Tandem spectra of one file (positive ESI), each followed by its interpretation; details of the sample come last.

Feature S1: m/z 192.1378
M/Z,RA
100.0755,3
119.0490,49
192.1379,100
The ion is C12H18NO+. Observed at 1002 s.
Peaks: 100.0755 C5H10NO+ (C7H8 lost); 119.0490 C8H7O+ (C4H11N lost); 192.1379 C12H18NO+ (precursor)

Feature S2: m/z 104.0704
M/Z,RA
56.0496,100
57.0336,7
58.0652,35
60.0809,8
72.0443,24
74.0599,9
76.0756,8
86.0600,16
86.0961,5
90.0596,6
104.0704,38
The ion is C4H10NO2+. Observed at 990 s.
Peaks: 56.0496 C3H6N+ (CH4O2 lost); 57.0336 C3H5O+ (CH5NO lost); 58.0652 C3H8N+ (CH2O2 lost); 60.0809 C3H10N+ (CO2 lost); 72.0443 C3H6NO+ (CH4O lost); 74.0599 C3H8NO+ (CH2O lost); 76.0756 C3H10NO+ (CO lost); 86.0600 C4H8NO+ (H2O lost); 104.0704 C4H10NO2+ (precursor)

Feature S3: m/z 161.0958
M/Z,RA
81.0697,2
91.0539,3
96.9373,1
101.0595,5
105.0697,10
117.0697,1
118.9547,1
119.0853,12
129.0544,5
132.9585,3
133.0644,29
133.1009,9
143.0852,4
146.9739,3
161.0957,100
The ion is C11H13O+. Observed at 980 s.
Peaks: 81.0697 C6H9+ (C5H4O lost); 91.0539 C7H7+ (C4H6O lost); 105.0697 C8H9+ (C3H4O lost); 117.0697 C9H9+ (C2H4O lost); 119.0853 C9H11+ (C2H2O lost); 133.0644 C9H9O+ (C2H4 lost); 133.1009 C10H13+ (CO lost); 143.0852 C11H11+ (H2O lost); 161.0957 C11H13O+ (precursor)

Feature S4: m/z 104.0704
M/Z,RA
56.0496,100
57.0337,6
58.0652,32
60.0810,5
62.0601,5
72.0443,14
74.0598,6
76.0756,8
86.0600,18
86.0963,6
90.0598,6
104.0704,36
The ion is C4H10NO2+. Observed at 1000 s.
Peaks: 56.0496 C3H6N+ (CH4O2 lost); 57.0337 C3H5O+ (CH5NO lost); 58.0652 C3H8N+ (CH2O2 lost); 60.0810 C3H10N+ (CO2 lost); 62.0601 C2H8NO+ (C2H2O lost); 72.0443 C3H6NO+ (CH4O lost); 74.0598 C3H8NO+ (CH2O lost); 76.0756 C3H10NO+ (CO lost); 86.0600 C4H8NO+ (H2O lost); 104.0704 C4H10NO2+ (precursor)

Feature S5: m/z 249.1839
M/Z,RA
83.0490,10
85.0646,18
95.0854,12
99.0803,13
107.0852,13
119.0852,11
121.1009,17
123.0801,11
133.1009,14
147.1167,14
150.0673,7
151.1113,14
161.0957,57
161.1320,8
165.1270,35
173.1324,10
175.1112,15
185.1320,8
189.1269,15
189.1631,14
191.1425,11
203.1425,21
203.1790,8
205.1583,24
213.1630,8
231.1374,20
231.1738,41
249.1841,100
C16H25O2+; most likely C16H24O2 as [M+H]+. No structure assigned. Observed at 1006 s.
Peaks: 83.0490 C5H7O+; 85.0646 C5H9O+; 95.0854 C7H11+; 99.0803 C6H11O+; 107.0852 C8H11+; 119.0852 C9H11+; 121.1009 C9H13+; 123.0801 C8H11O+; 133.1009 C10H13+; 147.1167 C11H15+; 150.0673 C9H10O2+•; 151.1113 C10H15O+ (C6H10O lost); 161.0957 C11H13O+ (C5H12O lost); 161.1320 C12H17+ (C4H8O2 lost); 165.1270 C11H17O+ (C5H8O lost); 173.1324 C13H17+ (C3H8O2 lost); 175.1112 C12H15O+ (C4H10O lost); 185.1320 C14H17+ (C2H8O2 lost); 189.1269 C13H17O+ (C3H8O lost); 189.1631 C14H21+ (C2H4O2 lost); 191.1425 C13H19O+ (C3H6O lost); 203.1425 C14H19O+ (C2H6O lost); 203.1790 C15H23+ (CH2O2 lost); 205.1583 C14H21O+ (C2H4O lost); 213.1630 C16H21+ (2 H2O lost); 231.1738 C16H23O+ (H2O lost); 249.1841 C16H25O2+ (precursor)

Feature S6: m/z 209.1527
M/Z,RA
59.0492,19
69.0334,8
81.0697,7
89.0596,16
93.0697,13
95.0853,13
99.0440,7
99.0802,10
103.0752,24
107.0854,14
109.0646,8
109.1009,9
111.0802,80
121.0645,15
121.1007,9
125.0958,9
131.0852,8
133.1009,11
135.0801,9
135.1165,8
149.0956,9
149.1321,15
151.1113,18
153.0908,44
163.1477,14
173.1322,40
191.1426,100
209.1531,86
C13H21O2+; most likely C13H20O2 as [M+H]+. No structure assigned. Observed at 987 s.
Peaks: 59.0492 C3H7O+; 69.0334 C4H5O+; 81.0697 C6H9+; 93.0697 C7H9+; 95.0853 C7H11+; 99.0440 C5H7O2+; 99.0802 C6H11O+; 103.0752 C5H11O2+; 107.0854 C8H11+; 109.0646 C7H9O+; 109.1009 C8H13+; 111.0802 C7H11O+ (C6H10O lost); 121.0645 C8H9O+ (C5H12O lost); 121.1007 C9H13+ (C4H8O2 lost); 125.0958 C8H13O+ (C5H8O lost); 131.0852 C10H11+ (C3H10O2 lost); 133.1009 C10H13+ (C3H8O2 lost); 135.0801 C9H11O+ (C4H10O lost); 135.1165 C10H15+ (C3H6O2 lost); 149.0956 C10H13O+ (C3H8O lost); 149.1321 C11H17+ (C2H4O2 lost); 151.1113 C10H15O+ (C3H6O lost); 153.0908 C9H13O2+ (C4H8 lost); 163.1477 C12H19+ (CH2O2 lost); 173.1322 C13H17+ (2 H2O lost); 191.1426 C13H19O+ (H2O lost); 209.1531 C13H21O2+ (precursor)
Chance of each structure for C13H20O2 [M+H]+: CC(=O)C=CC12OC1(C)CCCC2(C)C: 6%; hydroxy-beta-ionone, CC(=O)C=CC1=C(C)CC(O)CC1(C)C: 5%; none of these: 89%

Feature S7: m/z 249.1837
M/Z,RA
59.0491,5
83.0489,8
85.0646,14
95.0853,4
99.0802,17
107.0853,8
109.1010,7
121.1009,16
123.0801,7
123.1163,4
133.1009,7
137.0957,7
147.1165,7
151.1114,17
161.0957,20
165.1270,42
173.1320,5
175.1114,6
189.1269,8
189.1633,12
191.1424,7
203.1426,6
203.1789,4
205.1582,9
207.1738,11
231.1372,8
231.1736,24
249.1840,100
The ion is C16H25O2+. Observed at 985 s.
Peaks: 59.0491 C3H7O+; 83.0489 C5H7O+; 85.0646 C5H9O+; 95.0853 C7H11+; 99.0802 C6H11O+; 107.0853 C8H11+; 109.1010 C8H13+; 121.1009 C9H13+; 123.0801 C8H11O+; 123.1163 C9H15+; 133.1009 C10H13+; 137.0957 C9H13O+; 147.1165 C11H15+; 151.1114 C10H15O+ (C6H10O lost); 161.0957 C11H13O+ (C5H12O lost); 165.1270 C11H17O+ (C5H8O lost); 173.1320 C13H17+ (C3H8O2 lost); 175.1114 C12H15O+ (C4H10O lost); 189.1269 C13H17O+ (C3H8O lost); 189.1633 C14H21+ (C2H4O2 lost); 191.1424 C13H19O+ (C3H6O lost); 203.1426 C14H19O+ (C2H6O lost); 203.1789 C15H23+ (CH2O2 lost); 205.1582 C14H21O+ (C2H4O lost); 207.1738 C14H23O+ (C2H2O lost); 231.1736 C16H23O+ (H2O lost); 249.1840 C16H25O2+ (precursor)

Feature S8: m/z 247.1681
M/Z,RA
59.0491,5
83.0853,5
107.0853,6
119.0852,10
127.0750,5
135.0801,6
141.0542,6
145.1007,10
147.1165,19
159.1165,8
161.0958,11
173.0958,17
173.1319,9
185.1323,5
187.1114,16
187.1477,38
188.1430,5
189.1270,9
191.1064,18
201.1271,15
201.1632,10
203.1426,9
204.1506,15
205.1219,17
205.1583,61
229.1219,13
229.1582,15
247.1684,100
The ion is C16H23O2+. Observed at 998 s.
Peaks: 59.0491 C3H7O+; 83.0853 C6H11+; 107.0853 C8H11+; 119.0852 C9H11+; 127.0750 C7H11O2+; 135.0801 C9H11O+; 145.1007 C11H13+; 147.1165 C11H15+; 159.1165 C12H15+ (C4H8O2 lost); 161.0958 C11H13O+ (C5H10O lost); 173.0958 C12H13O+ (C4H10O lost); 173.1319 C13H17+ (C3H6O2 lost); 185.1323 C14H17+ (C2H6O2 lost); 187.1114 C13H15O+ (C3H8O lost); 187.1477 C14H19+ (C2H4O2 lost); 189.1270 C13H17O+ (C3H6O lost); 191.1064 C12H15O2+ (C4H8 lost); 201.1271 C14H17O+ (C2H6O lost); 201.1632 C15H21+ (CH2O2 lost); 203.1426 C14H19O+ (C2H4O lost); 204.1506 C14H20O+•; 205.1219 C13H17O2+ (C3H6 lost); 205.1583 C14H21O+ (C2H2O lost); 229.1582 C16H21O+ (H2O lost); 247.1684 C16H23O2+ (precursor)

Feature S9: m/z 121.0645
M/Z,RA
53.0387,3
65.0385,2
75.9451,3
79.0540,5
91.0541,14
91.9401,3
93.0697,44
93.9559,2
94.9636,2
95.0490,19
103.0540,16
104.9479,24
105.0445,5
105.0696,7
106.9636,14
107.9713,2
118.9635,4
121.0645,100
The ion is C8H9O+. Observed at 995 s.
Peaks: 53.0387 C4H5+ (C4H4O lost); 65.0385 C5H5+ (C3H4O lost); 79.0540 C6H7+ (C2H2O lost); 91.0541 C7H7+ (CH2O lost); 93.0697 C7H9+ (CO lost); 95.0490 C6H7O+ (C2H2 lost); 103.0540 C8H7+ (H2O lost); 121.0645 C8H9O+ (precursor)

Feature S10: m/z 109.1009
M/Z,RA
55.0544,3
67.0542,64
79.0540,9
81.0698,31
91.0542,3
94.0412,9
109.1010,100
The ion is C8H13+. Observed at 979 s.
Peaks: 55.0544 C4H7+ (C4H6 lost); 67.0542 C5H7+ (C3H6 lost); 79.0540 C6H7+ (C2H6 lost); 81.0698 C6H9+ (C2H4 lost); 109.1010 C8H13+ (precursor)

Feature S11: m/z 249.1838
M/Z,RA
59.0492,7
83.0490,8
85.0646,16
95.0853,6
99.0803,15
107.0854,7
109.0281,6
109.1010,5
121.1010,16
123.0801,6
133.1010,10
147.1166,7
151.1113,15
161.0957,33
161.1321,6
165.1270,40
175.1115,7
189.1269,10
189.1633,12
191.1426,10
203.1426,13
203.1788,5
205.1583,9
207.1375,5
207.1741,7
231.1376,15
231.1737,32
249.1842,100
The ion is C16H25O2+. Observed at 995 s.
Peaks: 59.0492 C3H7O+; 83.0490 C5H7O+; 85.0646 C5H9O+; 95.0853 C7H11+; 99.0803 C6H11O+; 107.0854 C8H11+; 109.0281 C6H5O2+; 109.1010 C8H13+; 121.1010 C9H13+; 123.0801 C8H11O+; 133.1010 C10H13+; 147.1166 C11H15+; 151.1113 C10H15O+ (C6H10O lost); 161.0957 C11H13O+ (C5H12O lost); 161.1321 C12H17+ (C4H8O2 lost); 165.1270 C11H17O+ (C5H8O lost); 175.1115 C12H15O+ (C4H10O lost); 189.1269 C13H17O+ (C3H8O lost); 189.1633 C14H21+ (C2H4O2 lost); 191.1426 C13H19O+ (C3H6O lost); 203.1426 C14H19O+ (C2H6O lost); 203.1788 C15H23+ (CH2O2 lost); 205.1583 C14H21O+ (C2H4O lost); 207.1375 C13H19O2+ (C3H6 lost); 207.1741 C14H23O+ (C2H2O lost); 231.1737 C16H23O+ (H2O lost); 249.1842 C16H25O2+ (precursor)

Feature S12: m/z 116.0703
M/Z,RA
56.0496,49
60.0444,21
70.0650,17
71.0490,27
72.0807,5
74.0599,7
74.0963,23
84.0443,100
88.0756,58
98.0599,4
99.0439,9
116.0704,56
The ion is C5H10NO2+. Observed at 979 s.
Peaks: 56.0496 C3H6N+ (C2H4O2 lost); 60.0444 C2H6NO+ (C3H4O lost); 70.0650 C4H8N+ (CH2O2 lost); 71.0490 C4H7O+ (CH3NO lost); 72.0807 C4H10N+ (CO2 lost); 74.0599 C3H8NO+ (C2H2O lost); 84.0443 C4H6NO+ (CH4O lost); 88.0756 C4H10NO+ (CO lost); 98.0599 C5H8NO+ (H2O lost); 99.0439 C5H7O2+ (NH3 lost); 116.0704 C5H10NO2+ (precursor)

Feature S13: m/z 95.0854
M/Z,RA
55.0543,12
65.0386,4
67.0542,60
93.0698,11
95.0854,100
The ion is C7H11+. Observed at 1004 s.
Peaks: 55.0543 C4H7+ (C3H4 lost); 65.0386 C5H5+ (C2H6 lost); 67.0542 C5H7+ (C2H4 lost); 95.0854 C7H11+ (precursor)

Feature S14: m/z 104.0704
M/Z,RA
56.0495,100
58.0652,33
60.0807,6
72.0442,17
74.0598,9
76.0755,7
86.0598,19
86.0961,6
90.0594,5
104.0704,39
The ion is C4H10NO2+. Observed at 979 s.
Peaks: 56.0495 C3H6N+ (CH4O2 lost); 58.0652 C3H8N+ (CH2O2 lost); 60.0807 C3H10N+ (CO2 lost); 72.0442 C3H6NO+ (CH4O lost); 74.0598 C3H8NO+ (CH2O lost); 76.0755 C3H10NO+ (CO lost); 86.0598 C4H8NO+ (H2O lost); 104.0704 C4H10NO2+ (precursor)

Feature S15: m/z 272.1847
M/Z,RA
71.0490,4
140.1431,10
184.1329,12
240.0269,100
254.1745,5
No annotation. Observed at 979 s.

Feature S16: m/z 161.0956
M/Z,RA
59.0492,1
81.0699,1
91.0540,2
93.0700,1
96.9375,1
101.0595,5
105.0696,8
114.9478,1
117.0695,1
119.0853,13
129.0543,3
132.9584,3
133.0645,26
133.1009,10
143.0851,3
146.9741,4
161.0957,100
The ion is C11H13O+. Observed at 994 s.
Peaks: 59.0492 C3H7O+; 81.0699 C6H9+ (C5H4O lost); 91.0540 C7H7+ (C4H6O lost); 93.0700 C7H9+ (C4H4O lost); 105.0696 C8H9+ (C3H4O lost); 117.0695 C9H9+ (C2H4O lost); 119.0853 C9H11+ (C2H2O lost); 133.0645 C9H9O+ (C2H4 lost); 133.1009 C10H13+ (CO lost); 143.0851 C11H11+ (H2O lost); 161.0957 C11H13O+ (precursor)

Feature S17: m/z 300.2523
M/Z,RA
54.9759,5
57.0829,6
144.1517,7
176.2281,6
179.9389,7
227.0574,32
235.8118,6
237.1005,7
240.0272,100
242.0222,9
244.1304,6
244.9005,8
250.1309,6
No confident match or formula. Observed at 1002 s.

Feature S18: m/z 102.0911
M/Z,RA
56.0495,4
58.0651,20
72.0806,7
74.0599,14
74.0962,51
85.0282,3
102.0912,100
The ion is C5H12NO+. Observed at 982 s.
Peaks: 56.0495 C3H6N+ (C2H6O lost); 58.0651 C3H8N+ (C2H4O lost); 72.0806 C4H10N+ (CH2O lost); 74.0599 C3H8NO+ (C2H4 lost); 74.0962 C4H12N+ (CO lost); 102.0912 C5H12NO+ (precursor)

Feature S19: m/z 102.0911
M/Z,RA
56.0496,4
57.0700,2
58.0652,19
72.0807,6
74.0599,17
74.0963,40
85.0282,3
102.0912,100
The ion is C5H12NO+. Observed at 1004 s.
Peaks: 56.0496 C3H6N+ (C2H6O lost); 57.0700 C4H9+ (CH3NO lost); 58.0652 C3H8N+ (C2H4O lost); 72.0807 C4H10N+ (CH2O lost); 74.0599 C3H8NO+ (C2H4 lost); 74.0963 C4H12N+ (CO lost); 102.0912 C5H12NO+ (precursor)

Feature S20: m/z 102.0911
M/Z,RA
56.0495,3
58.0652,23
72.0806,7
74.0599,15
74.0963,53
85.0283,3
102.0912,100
The ion is C5H12NO+. Observed at 993 s.
Peaks: 56.0495 C3H6N+ (C2H6O lost); 58.0652 C3H8N+ (C2H4O lost); 72.0806 C4H10N+ (CH2O lost); 74.0599 C3H8NO+ (C2H4 lost); 74.0963 C4H12N+ (CO lost); 102.0912 C5H12NO+ (precursor)

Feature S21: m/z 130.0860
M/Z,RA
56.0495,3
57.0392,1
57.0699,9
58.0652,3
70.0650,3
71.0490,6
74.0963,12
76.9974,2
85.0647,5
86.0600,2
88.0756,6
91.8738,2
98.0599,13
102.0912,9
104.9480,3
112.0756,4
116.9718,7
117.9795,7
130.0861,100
The ion is C6H12NO2+. Observed at 972 s.
Peaks: 56.0495 C3H6N+ (C3H6O2 lost); 57.0699 C4H9+ (C2H3NO2 lost); 58.0652 C3H8N+ (C3H4O2 lost); 70.0650 C4H8N+ (C2H4O2 lost); 71.0490 C4H7O+ (C2H5NO lost); 74.0963 C4H12N+ (C2O2 lost); 85.0647 C5H9O+ (CH3NO lost); 86.0600 C4H8NO+ (C2H4O lost); 88.0756 C4H10NO+ (C2H2O lost); 98.0599 C5H8NO+ (CH4O lost); 102.0912 C5H12NO+ (CO lost); 112.0756 C6H10NO+ (H2O lost); 130.0861 C6H12NO2+ (precursor)

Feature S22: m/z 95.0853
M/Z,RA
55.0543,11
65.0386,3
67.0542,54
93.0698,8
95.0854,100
The ion is C7H11+. Observed at 989 s.
Peaks: 55.0543 C4H7+ (C3H4 lost); 65.0386 C5H5+ (C2H6 lost); 67.0542 C5H7+ (C2H4 lost); 95.0854 C7H11+ (precursor)

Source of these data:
Mass spectrometer: Q Exactive HF
Preparation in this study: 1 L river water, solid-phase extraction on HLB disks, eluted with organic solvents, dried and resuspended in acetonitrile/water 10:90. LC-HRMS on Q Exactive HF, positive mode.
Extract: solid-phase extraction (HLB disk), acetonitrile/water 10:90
Method: LC-HRMS Q Exactive HF, positive mode
Material: river surface water
Setting: river, Luxembourg monitoring
Study: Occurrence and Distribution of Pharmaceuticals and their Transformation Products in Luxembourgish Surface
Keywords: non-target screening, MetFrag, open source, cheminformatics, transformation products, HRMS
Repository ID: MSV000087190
